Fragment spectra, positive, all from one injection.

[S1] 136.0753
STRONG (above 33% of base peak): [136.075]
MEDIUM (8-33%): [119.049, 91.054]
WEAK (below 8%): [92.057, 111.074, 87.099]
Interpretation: The ion is C8H10NO+. May be an in-source fragment. RT = 0.5 min.
Peak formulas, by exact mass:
91.054 C7H7+ (loss of CH3NO)
119.049 C8H7O+ (loss of NH3)
136.075 C8H10NO+ precursor

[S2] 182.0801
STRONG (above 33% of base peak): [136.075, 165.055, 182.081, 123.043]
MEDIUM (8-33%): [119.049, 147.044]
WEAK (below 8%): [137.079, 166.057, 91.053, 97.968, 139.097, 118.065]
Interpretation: Neutral formula C9H11NO3 ([M+H]+); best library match Tyrosine, SMILES NC(Cc1ccc(O)cc1)C(=O)O. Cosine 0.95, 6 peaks. RT = 0.5 min.
Peak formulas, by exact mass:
119.049 C8H7O+ (loss of CH5NO2)
123.043 C7H7O2+ (loss of C2H5NO)
136.075 C8H10NO+ (loss of CH2O2)
147.044 C9H7O2+ (loss of H2O + NH3)
165.055 C9H9O3+ (loss of NH3)
182.081 C9H12NO3+ precursor

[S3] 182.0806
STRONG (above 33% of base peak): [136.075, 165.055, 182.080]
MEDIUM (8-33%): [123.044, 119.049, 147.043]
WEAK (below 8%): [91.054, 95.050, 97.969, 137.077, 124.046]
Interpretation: Neutral formula C9H11NO3 ([M+H]+); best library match Tyrosine, SMILES NC(Cc1ccc(O)cc1)C(=O)O. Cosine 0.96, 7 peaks. RT = 0.6 min.
Peak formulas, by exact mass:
91.054 C7H7+ (loss of C2H5NO3)
119.049 C8H7O+ (loss of CH5NO2)
123.044 C7H7O2+ (loss of C2H5NO)
136.075 C8H10NO+ (loss of CH2O2)
147.043 C9H7O2+ (loss of H2O + NH3)
165.055 C9H9O3+ (loss of NH3)
182.080 C9H12NO3+ precursor

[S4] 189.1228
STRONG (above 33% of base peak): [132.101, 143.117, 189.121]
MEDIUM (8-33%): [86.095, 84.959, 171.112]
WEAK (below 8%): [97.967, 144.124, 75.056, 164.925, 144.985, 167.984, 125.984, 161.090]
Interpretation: Gly-Leu, C8H16N2O3, [M+H]+, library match (level 2). SMILES CC(C)CC(NC(=O)CN)C(=O)O Regioisomers cannot be ruled out by MS2. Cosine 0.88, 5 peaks. RT = 1.6 min.
Peak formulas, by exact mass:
132.101 C6H14NO2+ (loss of C2H3NO)
143.117 C7H15N2O+ (loss of CH2O2)
171.112 C8H15N2O2+ (loss of H2O)
189.121 C8H17N2O3+ precursor

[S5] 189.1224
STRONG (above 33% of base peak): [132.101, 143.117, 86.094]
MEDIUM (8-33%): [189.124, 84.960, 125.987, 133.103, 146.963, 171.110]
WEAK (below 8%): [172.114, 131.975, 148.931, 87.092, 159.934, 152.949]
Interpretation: [M+H]+ of Gly-Leu (C8H16N2O3); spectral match. CC(C)CC(NC(=O)CN)C(=O)O No standard was run, so an isomer is possible. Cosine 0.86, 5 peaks. RT = 1.6 min.
Peak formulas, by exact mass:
132.101 C6H14NO2+ (loss of C2H3NO)
143.117 C7H15N2O+ (loss of CH2O2)
189.124 C8H17N2O3+ precursor

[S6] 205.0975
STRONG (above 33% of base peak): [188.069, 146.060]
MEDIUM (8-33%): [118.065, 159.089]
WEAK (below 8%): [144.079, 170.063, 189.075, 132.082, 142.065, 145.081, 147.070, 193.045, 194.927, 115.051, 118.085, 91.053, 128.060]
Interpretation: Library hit: Tryptophan; C11H12N2O2; [M+H]+; NC(Cc1c[nH]c2ccccc12)C(=O)O. Ambiguous: O=C(O)CNCc1c[nH]c2ccccc12 fits too. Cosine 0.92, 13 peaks. RT = 2.1 min.
Peak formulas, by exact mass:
91.053 C7H7+
115.051 C4H7N2O2+ (loss of C7H6)
118.065 C8H8N+ (loss of C3H5NO2)
142.065 C10H8N+ (loss of CH5NO2)
146.060 C9H8NO+ (loss of C2H5NO)
188.069 C11H10NO2+ (loss of NH3)

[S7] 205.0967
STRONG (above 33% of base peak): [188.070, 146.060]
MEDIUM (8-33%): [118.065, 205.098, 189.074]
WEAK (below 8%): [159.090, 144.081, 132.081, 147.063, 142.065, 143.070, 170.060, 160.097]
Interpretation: Putatively Tryptophan (C11H12N2O2, [M+H]+): NC(Cc1c[nH]c2ccccc12)C(=O)O The spectrum does not separate it from O=C(O)CNCc1c[nH]c2ccccc12. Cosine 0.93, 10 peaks. RT = 2.1 min.
Peak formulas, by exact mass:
118.065 C8H8N+ (loss of C3H5NO2)
132.081 C9H10N+ (loss of C2H3NO2)
142.065 C10H8N+ (loss of CH5NO2)
144.081 C10H10N+ (loss of CH3NO2)
146.060 C9H8NO+ (loss of C2H5NO)
170.060 C11H8NO+ (loss of H2O + NH3)
188.070 C11H10NO2+ (loss of NH3)
205.098 C11H13N2O2+ precursor

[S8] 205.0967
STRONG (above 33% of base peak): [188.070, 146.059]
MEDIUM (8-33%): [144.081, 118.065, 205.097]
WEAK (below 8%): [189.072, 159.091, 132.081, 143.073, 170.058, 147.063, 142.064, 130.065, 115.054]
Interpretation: [M+H]+ of Tryptophan (C11H12N2O2); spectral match. c1ccc2[nH]cc(CC(N)C(=O)O)c2c1 The isomer O=C(O)CNCc1c[nH]c2ccccc12 fits about as well. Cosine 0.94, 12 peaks. RT = 2.1 min.
Peak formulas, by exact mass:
115.054 C9H7+ (loss of C2H6N2O2)
118.065 C8H8N+ (loss of C3H5NO2)
130.065 C9H8N+ (loss of C2H5NO2)
132.081 C9H10N+ (loss of C2H3NO2)
144.081 C10H10N+ (loss of CH3NO2)
146.059 C9H8NO+ (loss of C2H5NO)
159.091 C10H11N2+ (loss of CH2O2)
188.070 C11H10NO2+ (loss of NH3)
205.097 C11H13N2O2+ precursor

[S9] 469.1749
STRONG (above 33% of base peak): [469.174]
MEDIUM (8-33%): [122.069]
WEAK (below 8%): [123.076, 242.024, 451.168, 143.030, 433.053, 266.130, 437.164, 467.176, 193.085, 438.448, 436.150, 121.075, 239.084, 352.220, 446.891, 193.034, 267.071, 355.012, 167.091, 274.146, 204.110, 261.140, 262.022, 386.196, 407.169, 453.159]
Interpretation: Formula C21H21FN8O4 ([M+H]+), rings plus double bonds: 15. No structure assigned. RT = 2.2 min.
Peak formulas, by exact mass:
121.075 C7H9N2+
123.076 C3H11N2O3+
193.034 C7H5N4O3+
266.130 C13H17FN3O2+
267.071 C8H9N7O4+•
274.146 C14H17FN5+
437.164 C20H21N8O4+ (loss of CHF)
469.174 C21H22FN8O4+ precursor

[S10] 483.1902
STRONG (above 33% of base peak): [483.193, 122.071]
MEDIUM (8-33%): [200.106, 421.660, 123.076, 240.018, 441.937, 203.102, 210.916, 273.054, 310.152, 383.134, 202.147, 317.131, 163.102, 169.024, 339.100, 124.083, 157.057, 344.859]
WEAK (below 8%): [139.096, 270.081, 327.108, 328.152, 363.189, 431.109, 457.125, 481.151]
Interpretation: No confident match or formula. RT = 2.3 min

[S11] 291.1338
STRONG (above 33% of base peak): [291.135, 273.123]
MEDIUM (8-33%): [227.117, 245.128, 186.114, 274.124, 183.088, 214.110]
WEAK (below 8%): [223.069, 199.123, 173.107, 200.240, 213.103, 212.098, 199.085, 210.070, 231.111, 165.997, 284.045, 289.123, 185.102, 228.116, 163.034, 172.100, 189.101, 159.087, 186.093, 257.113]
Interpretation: Ion C15H19N2O4+, likely [M+H]+ of C15H18N2O4; structure open. RT = 2.3 min.
Peak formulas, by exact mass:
173.107 C11H13N2+
186.114 C12H14N2+•
199.085 C12H11N2O+ (loss of C3H8O3)
199.123 C13H15N2+ (loss of C2H4O4)
213.103 C13H13N2O+ (loss of C2H6O3)
227.117 C14H15N2O+ (loss of CH2O2 + H2O)
245.128 C14H17N2O2+ (loss of CH2O2)
273.123 C15H17N2O3+ (loss of H2O)
291.135 C15H19N2O4+ precursor

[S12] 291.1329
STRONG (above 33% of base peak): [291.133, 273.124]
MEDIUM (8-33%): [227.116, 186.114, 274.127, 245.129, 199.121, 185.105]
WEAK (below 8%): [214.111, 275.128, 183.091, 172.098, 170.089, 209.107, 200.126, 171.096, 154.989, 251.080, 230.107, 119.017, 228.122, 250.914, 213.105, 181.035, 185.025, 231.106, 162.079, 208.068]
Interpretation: Ion C15H19N2O4+, likely [M+H]+ of C15H18N2O4; structure open. RT = 2.3 min.
Peak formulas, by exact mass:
172.098 C8H14NO3+
183.091 C12H11N2+
186.114 C12H14N2+•
209.107 C14H13N2+ (loss of CH6O4)
214.111 C13H14N2O+•
227.116 C11H17NO4+•
245.129 C14H17N2O2+ (loss of CH2O2)
273.124 C15H17N2O3+ (loss of H2O)
291.133 C15H19N2O4+ precursor

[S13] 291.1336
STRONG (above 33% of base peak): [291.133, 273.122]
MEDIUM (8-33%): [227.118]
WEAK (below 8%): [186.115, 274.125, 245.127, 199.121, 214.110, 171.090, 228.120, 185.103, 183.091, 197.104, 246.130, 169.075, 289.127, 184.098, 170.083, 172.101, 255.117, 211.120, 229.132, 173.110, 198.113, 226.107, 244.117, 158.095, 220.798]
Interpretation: Ion C15H19N2O4+, likely [M+H]+ of C15H18N2O4; structure open. RT = 2.4 min.
Peak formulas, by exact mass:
169.075 C11H9N2+
183.091 C12H11N2+
184.098 C9H14NO3+
186.115 C12H14N2+•
214.110 C13H14N2O+•
227.118 C14H15N2O+ (loss of CH2O2 + H2O)
245.127 C14H17N2O2+ (loss of CH2O2)
273.122 C15H17N2O3+ (loss of H2O)

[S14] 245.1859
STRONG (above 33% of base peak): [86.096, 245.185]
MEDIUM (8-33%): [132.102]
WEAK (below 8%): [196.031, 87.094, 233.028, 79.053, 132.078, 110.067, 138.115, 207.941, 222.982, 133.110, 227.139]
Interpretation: Ion C12H25N2O3+, likely [M+H]+ of C12H24N2O3; structure open. RT = 2.6 min.
Peak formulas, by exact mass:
86.096 C5H12N+
132.102 C6H14NO2+
245.185 C12H25N2O3+ precursor
Chance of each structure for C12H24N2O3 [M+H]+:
Leucylleucine, CC(C)CC(N)C(=O)NC(CC(C)C)C(=O)O (0.29)
H-Leu-Ile-OH, CCC(C)C(NC(=O)C(N)CC(C)C)C(=O)O (0.09)
H-Ile-Leu-OH, CCC(C)C(N)C(=O)NC(CC(C)C)C(=O)O (0.04)
something else (0.58)

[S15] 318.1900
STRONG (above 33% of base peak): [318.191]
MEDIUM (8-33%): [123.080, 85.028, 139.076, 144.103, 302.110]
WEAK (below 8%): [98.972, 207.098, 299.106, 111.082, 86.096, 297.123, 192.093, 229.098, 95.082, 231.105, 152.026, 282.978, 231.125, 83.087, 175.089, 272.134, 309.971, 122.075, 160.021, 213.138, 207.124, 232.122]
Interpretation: CAR 8:1;O2, C15H27NO6, [M+H]+; acylcarnitine by its class-specific fragments. Only the carbons, unsaturation and extra oxygens of the chain are known. RT = 2.7 min.
Peak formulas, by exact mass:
85.028 C4H5O2+
86.096 C5H12N+
123.080 C8H11O+
139.076 C8H11O2+
207.124 C12H17NO2+•
231.125 C14H17NO2+•
318.191 C15H28NO6+ precursor

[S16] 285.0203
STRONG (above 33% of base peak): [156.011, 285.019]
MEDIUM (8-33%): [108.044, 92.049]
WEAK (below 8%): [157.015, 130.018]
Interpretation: Sulfachloropyridazine, Nc1ccc(S(=O)(=O)Nc2ccc(Cl)nn2)cc1; C10H9ClN4O2S, [M+H]+. No standard was run. Likely class: Benzene and substituted derivatives. RT = 3.0 min.
Peak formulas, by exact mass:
92.049 C6H6N+
108.044 C6H6NO+
156.011 C6H6NO2S+
285.019 C10H10ClN4O2S+ precursor
Chance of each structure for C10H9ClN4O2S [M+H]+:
Sulfachloropyridazine, Nc1ccc(S(=O)(=O)Nc2ccc(Cl)nn2)cc1 (0.90)
Sulfaclozine, Nc1ccc(S(=O)(=O)Nc2cncc(Cl)n2)cc1 (0.04)
something else (0.06)

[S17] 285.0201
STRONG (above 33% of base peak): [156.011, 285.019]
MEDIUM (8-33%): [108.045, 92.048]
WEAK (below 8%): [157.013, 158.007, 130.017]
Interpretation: [M+H]+, C10H9ClN4O2S, O=S(=O)(Nc1ccc(Cl)nn1)c1ccc(N)cc1, Sulfachloropyridazine [level 2] The spectrum does not separate it from Sulfaclozine (Nc1ccc(S(=O)(=O)Nc2cncc(Cl)n2)cc1). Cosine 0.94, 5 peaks. RT = 3.0 min.
Peak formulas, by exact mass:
108.045 C6H6NO+
130.017 C4H5ClN3+
156.011 C6H6NO2S+
285.019 C10H10ClN4O2S+ precursor

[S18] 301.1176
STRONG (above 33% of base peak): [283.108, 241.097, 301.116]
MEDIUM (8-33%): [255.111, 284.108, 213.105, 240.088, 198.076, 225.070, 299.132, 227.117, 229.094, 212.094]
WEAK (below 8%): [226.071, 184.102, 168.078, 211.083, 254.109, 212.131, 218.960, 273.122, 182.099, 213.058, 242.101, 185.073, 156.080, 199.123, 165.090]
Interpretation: The ion is C16H17N2O4+. RT = 3.5 min.
Peak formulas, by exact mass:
156.080 C11H10N+
198.076 C9H12NO4+
199.123 C13H15N2+
227.117 C14H15N2O+ (loss of C2H2O3)
240.088 C14H12N2O2+•
241.097 C14H13N2O2+ (loss of C2H4O2)
255.111 C15H15N2O2+ (loss of CH2O2)
273.122 C15H17N2O3+ (loss of CO)
283.108 C16H15N2O3+ (loss of H2O)
301.116 C16H17N2O4+ precursor

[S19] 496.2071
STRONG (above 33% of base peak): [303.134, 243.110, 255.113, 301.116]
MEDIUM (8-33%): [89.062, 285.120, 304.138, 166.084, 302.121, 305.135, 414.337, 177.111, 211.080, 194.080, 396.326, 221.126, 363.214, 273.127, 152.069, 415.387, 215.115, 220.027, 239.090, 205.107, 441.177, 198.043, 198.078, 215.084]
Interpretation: No confident match or formula. RT = 3.9 min

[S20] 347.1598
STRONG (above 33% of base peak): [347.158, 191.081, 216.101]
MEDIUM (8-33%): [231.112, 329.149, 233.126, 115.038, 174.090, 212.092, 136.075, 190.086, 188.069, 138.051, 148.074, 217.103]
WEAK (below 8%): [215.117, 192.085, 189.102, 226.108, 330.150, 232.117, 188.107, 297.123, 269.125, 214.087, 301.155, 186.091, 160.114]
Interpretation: Ion formula probably C18H23N2O5+. RT = 3.9 min.
Peak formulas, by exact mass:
136.075 C8H10NO+
148.074 C9H10NO+
174.090 C11H12NO+
186.091 C12H12NO+
188.107 C12H14NO+
189.102 C11H13N2O+
190.086 C11H12NO2+
191.081 C10H11N2O2+
212.092 C10H14NO4+
215.117 C13H15N2O+
216.101 C13H14NO2+
226.108 C11H16NO4+
231.112 C13H15N2O2+
297.123 C17H17N2O3+ (loss of CH6O2)
301.155 C17H21N2O3+ (loss of CH2O2)
329.149 C18H21N2O4+ (loss of H2O)
347.158 C18H23N2O5+ precursor

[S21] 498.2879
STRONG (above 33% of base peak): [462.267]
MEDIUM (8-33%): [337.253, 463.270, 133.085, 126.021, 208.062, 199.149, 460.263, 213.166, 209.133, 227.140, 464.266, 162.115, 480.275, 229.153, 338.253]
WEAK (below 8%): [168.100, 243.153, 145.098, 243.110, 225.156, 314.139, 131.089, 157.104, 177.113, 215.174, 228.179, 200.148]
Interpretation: The ion is C26H44NO6S+. Likely class: Steroids and steroid derivatives. RT = 4.0 min.
Peak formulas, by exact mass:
131.089 C7H15S+
157.104 C9H17S+
200.148 C11H22NS+
209.133 C16H17+
213.166 C13H25S+
228.179 C13H26NS+
337.253 C24H33O+
338.253 C16H36NO6+
462.267 C26H40NO4S+ (loss of 2 H2O)
480.275 C26H42NO5S+ (loss of H2O)

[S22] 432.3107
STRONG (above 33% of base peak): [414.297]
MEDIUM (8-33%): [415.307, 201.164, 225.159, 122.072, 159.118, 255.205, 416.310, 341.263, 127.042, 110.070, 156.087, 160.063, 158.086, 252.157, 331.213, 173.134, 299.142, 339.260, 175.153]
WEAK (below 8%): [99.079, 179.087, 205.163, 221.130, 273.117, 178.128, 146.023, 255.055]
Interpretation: The ion is C26H42NO4+. RT = 4.2 min.
Peak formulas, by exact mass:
122.072 C8H10O+•
127.042 C9H5N+•
159.118 C12H15+
201.164 C15H21+
252.157 C14H22NO3+
414.297 C26H40NO3+ (loss of H2O)
415.307 C26H41NO3+•

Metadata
Organism or sample type: Homo sapiens
Instrument: maXis impact HD
Preparation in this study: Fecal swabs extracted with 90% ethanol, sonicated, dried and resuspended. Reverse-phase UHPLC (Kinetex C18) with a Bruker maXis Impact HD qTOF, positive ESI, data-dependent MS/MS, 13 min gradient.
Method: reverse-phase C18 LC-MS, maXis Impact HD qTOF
Material: stool (fecal swab)
Extract: 90% ethanol-water
Study: American Gut Phase 1 - Metabolomics
